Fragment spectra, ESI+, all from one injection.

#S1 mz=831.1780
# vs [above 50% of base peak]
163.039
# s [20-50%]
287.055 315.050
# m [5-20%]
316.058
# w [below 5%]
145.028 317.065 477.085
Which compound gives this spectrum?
Unknown. Observed at 6.1 min.

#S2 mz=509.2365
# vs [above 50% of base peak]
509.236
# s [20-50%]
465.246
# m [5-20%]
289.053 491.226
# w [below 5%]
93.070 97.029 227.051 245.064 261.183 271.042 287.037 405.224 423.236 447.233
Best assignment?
Ion C24H38NaO10+, likely [M+Na]+ of C24H38O10; structure open. (p = 0.99). Observed at 6.2 min.
Fragment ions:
  509.236 C24H38NaO10+ (precursor)
  491.226 C24H36NaO9+ loss of H2O
  465.246 C23H38NaO8+ loss of CO2
  423.236 C21H36NaO7+ loss of C3H2O3
  405.224 C21H34NaO6+
  289.053 C9H14NaO9+
  287.037 C9H12NaO9+
  271.042 C9H12NaO8+
  261.183 C15H26NaO2+
  245.064 C8H14NaO7+

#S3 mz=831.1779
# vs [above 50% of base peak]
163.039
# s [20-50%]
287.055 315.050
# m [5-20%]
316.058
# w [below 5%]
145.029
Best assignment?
Unknown. Observed at 6.2 min.

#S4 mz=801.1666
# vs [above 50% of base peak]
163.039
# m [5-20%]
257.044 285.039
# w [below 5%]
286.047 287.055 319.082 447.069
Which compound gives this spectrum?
Unassigned. Observed at 6.2 min.

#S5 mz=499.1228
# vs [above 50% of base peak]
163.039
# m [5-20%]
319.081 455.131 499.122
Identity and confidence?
[M+H-H2O]+ of C25H24O12: Isochlorogenic acid A, O=C(C=Cc1ccc(O)c(O)c1)OC1CC(O)(C(=O)O)CC(OC(=O)C=Cc2ccc(O)c(O)c2)C1O, or an isomer much like it. Likely class: Organooxygen compounds. (p = 0.93). Observed at 6.2 min.
Chance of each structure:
  Isochlorogenic acid A, O=C(C=Cc1ccc(O)c(O)c1)OC1CC(O)(C(=O)O)CC(OC(=O)C=Cc2ccc(O)c(O)c2)C1O as [M+H-H2O]+ 0.32
  3,4-di-O-caffeoylquinic acid, O=C(C=Cc1ccc(O)c(O)c1)OC1CC(O)(C(=O)O)CC(O)C1OC(=O)C=Cc1ccc(O)c(O)c1 as [M+H-H2O]+ 0.06
  Cynarin, O=C(C=Cc1ccc(O)c(O)c1)OC1CC(OC(=O)C=Cc2ccc(O)c(O)c2)(C(=O)O)CC(O)C1O as [M+H-H2O]+ 0.06
  3,4-Dicaffeoyl-1,5-quinolactone, O=C(C=Cc1ccc(O)c(O)c1)OC1CC2(O)CC(OC2=O)C1OC(=O)C=Cc1ccc(O)c(O)c1 as [M+H]+ 0.05
  not listed 0.51
Fragment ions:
  499.122 C25H23O11+ (precursor)
  319.081 C16H15O7+
  163.039 C9H7O3+

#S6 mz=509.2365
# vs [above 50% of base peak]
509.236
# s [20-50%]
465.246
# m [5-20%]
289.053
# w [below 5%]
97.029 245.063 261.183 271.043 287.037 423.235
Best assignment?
Ion C24H38NaO10+, likely [M+Na]+ of C24H38O10; structure open. (p = 0.98). Observed at 6.2 min.
Fragment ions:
  509.236 C24H38NaO10+ (precursor)
  465.246 C23H38NaO8+ loss of CO2
  423.235 C21H36NaO7+ loss of C3H2O3
  289.053 C9H14NaO9+
  271.043 C9H12NaO8+
  261.183 C15H26NaO2+
  245.063 C8H14NaO7+

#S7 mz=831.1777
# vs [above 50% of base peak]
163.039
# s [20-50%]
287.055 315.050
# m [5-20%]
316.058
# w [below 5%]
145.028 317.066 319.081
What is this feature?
No confident match or formula. Observed at 6.2 min.

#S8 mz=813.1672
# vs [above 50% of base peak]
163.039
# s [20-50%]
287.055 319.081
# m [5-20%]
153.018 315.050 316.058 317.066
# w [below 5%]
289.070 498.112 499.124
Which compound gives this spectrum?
No confident match or formula. Observed at 6.2 min.

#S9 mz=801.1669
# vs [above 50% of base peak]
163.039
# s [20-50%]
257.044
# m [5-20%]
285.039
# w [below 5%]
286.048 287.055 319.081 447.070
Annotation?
No annotation. Observed at 6.2 min.

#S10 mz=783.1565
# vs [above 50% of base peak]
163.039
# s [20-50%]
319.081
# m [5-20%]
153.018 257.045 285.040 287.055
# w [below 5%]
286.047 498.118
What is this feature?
No confident match or formula. Observed at 6.2 min.

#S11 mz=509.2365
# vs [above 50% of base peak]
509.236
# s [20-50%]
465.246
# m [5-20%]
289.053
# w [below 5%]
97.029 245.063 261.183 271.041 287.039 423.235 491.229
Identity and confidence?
Ion C24H38NaO10+, likely [M+Na]+ of C24H38O10; structure open. (p = 0.97). Observed at 6.2 min.
Fragment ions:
  509.236 C24H38NaO10+ (precursor)
  465.246 C23H38NaO8+ loss of CO2
  423.235 C21H36NaO7+ loss of C3H2O3
  289.053 C9H14NaO9+
  287.039 C9H12NaO9+
  261.183 C15H26NaO2+
  245.063 C8H14NaO7+

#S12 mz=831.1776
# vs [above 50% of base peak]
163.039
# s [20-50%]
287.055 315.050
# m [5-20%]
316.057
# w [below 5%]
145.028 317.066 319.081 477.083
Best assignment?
Unknown. Observed at 6.2 min.

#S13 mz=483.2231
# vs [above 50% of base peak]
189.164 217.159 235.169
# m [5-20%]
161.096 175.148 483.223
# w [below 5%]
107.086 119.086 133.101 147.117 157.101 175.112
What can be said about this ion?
Composition C24H35O10+; not identified further. Likely class: Prenol lipids. (p = 0.99). Observed at 6.2 min.
Fragment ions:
  483.223 C24H35O10+ (precursor)
  235.169 C15H23O2+
  217.159 C15H21O+
  189.164 C14H21+
  175.148 C13H19+
  175.112 C12H15O+
  161.096 C11H13O+
  157.101 C12H13+
  147.117 C11H15+
  133.101 C10H13+

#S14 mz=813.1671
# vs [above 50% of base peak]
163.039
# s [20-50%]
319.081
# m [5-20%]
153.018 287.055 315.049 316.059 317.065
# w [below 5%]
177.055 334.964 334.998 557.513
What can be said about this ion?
Not annotated. Observed at 6.2 min.

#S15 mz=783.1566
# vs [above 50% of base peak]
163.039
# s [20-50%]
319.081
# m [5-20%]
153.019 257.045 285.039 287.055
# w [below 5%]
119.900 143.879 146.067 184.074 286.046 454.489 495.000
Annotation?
Not annotated. Observed at 6.2 min.

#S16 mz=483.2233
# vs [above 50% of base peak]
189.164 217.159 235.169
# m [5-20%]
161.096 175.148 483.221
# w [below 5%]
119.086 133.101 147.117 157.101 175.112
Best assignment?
Composition C24H35O10+; not identified further. Likely class: Prenol lipids. (p = 0.99). Observed at 6.2 min.
Fragment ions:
  483.221 C24H35O10+ (precursor)
  235.169 C15H23O2+
  217.159 C15H21O+
  189.164 C14H21+
  175.148 C13H19+
  175.112 C12H15O+
  161.096 C11H13O+
  147.117 C11H15+

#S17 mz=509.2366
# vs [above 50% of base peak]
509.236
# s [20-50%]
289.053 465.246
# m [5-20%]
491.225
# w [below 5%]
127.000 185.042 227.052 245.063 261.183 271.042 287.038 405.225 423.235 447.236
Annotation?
Ion C24H38NaO10+, likely [M+Na]+ of C24H38O10; structure open. (p = 0.99). Observed at 6.2 min.
Fragment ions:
  509.236 C24H38NaO10+ (precursor)
  491.225 C24H36NaO9+ loss of H2O
  465.246 C23H38NaO8+ loss of CO2
  447.236 C23H36NaO7+ loss of CH2O3
  423.235 C21H36NaO7+ loss of C3H2O3
  405.225 C21H34NaO6+
  289.053 C9H14NaO9+
  287.038 C9H12NaO9+
  271.042 C9H12NaO8+
  261.183 C15H26NaO2+
  245.063 C8H14NaO7+

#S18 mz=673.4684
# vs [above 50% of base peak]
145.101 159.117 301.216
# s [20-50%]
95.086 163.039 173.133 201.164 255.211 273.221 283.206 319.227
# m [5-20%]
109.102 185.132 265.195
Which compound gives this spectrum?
Composition C40H65O8+; not identified further. (p = 0.99). Observed at 6.2 min.
Chance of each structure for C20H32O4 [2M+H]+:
  C=C1CCC2C(C)(CO)C(O)CCC2(C)C1CCC(C)=CC(=O)O 0.06
  CC(=CC(=O)O)CCC1C(C)=CCC2C(C)(CO)CC(O)CC12C 0.05
  not listed 0.89
Fragment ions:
  319.227 C20H31O3+
  301.216 C20H29O2+
  283.206 C20H27O+
  273.221 C19H29O+
  265.195 C20H25+
  255.211 C19H27+
  201.164 C15H21+
  185.132 C14H17+
  173.133 C13H17+
  163.039 C9H7O3+
  159.117 C12H15+
  145.101 C11H13+
  109.102 C8H13+
  95.086 C7H11+

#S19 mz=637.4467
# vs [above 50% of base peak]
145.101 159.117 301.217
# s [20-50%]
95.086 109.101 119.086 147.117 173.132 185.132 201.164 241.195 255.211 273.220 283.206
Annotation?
Composition C40H61O6+; not identified further. (p = 0.97). Observed at 6.2 min.
Fragment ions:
  301.217 C20H29O2+
  283.206 C20H27O+
  255.211 C19H27+
  241.195 C18H25+
  201.164 C15H21+
  185.132 C14H17+
  173.132 C13H17+
  159.117 C12H15+
  147.117 C11H15+
  145.101 C11H13+
  119.086 C9H11+
  109.101 C8H13+
  95.086 C7H11+

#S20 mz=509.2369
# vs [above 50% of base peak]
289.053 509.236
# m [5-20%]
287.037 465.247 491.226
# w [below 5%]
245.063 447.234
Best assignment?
Ion C24H38NaO10+, likely [M+Na]+ of C24H38O10; structure open. (p = 0.99). Observed at 6.3 min.
Fragment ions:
  509.236 C24H38NaO10+ (precursor)
  491.226 C24H36NaO9+ loss of H2O
  465.247 C23H38NaO8+ loss of CO2
  289.053 C9H14NaO9+
  287.037 C9H12NaO9+

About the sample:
Organism or sample type: Euthamia graminifolia
Instrument: Orbitrap Fusion
Material: flower
Setting: botanical garden, adult live plants
Dataset: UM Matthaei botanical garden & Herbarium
Keywords: Plant peptides
Repository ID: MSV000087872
